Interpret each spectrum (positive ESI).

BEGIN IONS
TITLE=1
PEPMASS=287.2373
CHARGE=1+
105.071 23 C8H9+
117.071 19 C9H9+
119.086 18 C9H11+
131.086 19 C10H11+
133.101 20 C10H13+
145.101 21 C11H13+
171.115 21
203.179 19 C15H23+ (C5H8O lost)
269.227 42 C20H29+ (H2O lost)
287.237 100 C20H31O+ precursor
END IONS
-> Composition C20H31O+; not identified further. Confidence 1.00. Elutes at 8.0 min.

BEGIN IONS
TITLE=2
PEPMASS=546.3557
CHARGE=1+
86.098 6 C5H12N+
104.108 27 C5H14NO+
125.001 8 C2H6O4P+
184.073 100 C5H15NO4P+
528.346 29 C28H51NO6P+ (H2O lost)
546.354 43 C28H53NO7P+ precursor
END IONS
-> Fragments are those of a lysophosphatidylcholine. Mass fits LPC 20:3, C28H52NO7P, as [M+H]+. Elutes at 8.0 min.

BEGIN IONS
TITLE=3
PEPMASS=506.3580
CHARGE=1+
60.084 1
86.098 4 C5H12N+
104.109 32 C5H14NO+
125.001 5 C2H6O4P+
166.063 2 C5H13NO3P+
184.075 14 C5H15NO4P+
506.363 100 C26H53NO6P+ precursor
END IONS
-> Lipid LPC O-18:2 (C26H52NO6P, [M+H]+); chains and positions are not fixed. Confidence 0.92. Elutes at 8.1 min.

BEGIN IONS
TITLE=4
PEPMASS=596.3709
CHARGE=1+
86.098 2 C5H12N+
104.110 8
125.000 2 C2H6O4P+
184.074 43 C5H15NO4P+
550.255 3
578.360 15 C32H53NO6P+ (H2O lost)
596.372 100 C32H55NO7P+ precursor
END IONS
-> Lipid LPC 24:6 (C32H54NO7P, [M+H]+); chains and positions are not fixed. Confidence 0.98. Elutes at 8.1 min.

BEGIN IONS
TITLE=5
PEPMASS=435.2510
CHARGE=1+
67.057 9
81.072 11 C6H9+
95.087 13 C7H11+
98.986 20 H4O4P+
155.011 49 C3H8O5P+
173.022 9 C3H10O6P+
245.226 27 C18H29+
263.238 63 C18H31O+
337.275 100 C21H37O3+ (H3PO4 lost)
417.242 7 C21H38O6P+ (H2O lost)
END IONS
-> Composition C21H40O7P+; not identified further. Confidence 1.00. Elutes at 8.1 min.

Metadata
Sample origin: Homo sapiens
Acquired on: Q-Tof Premier
Study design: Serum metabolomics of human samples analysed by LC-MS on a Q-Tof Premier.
Run details: material: serum; method: Q-Tof Premier
Title: serum metabolomics
Keywords: serum, metabolomics
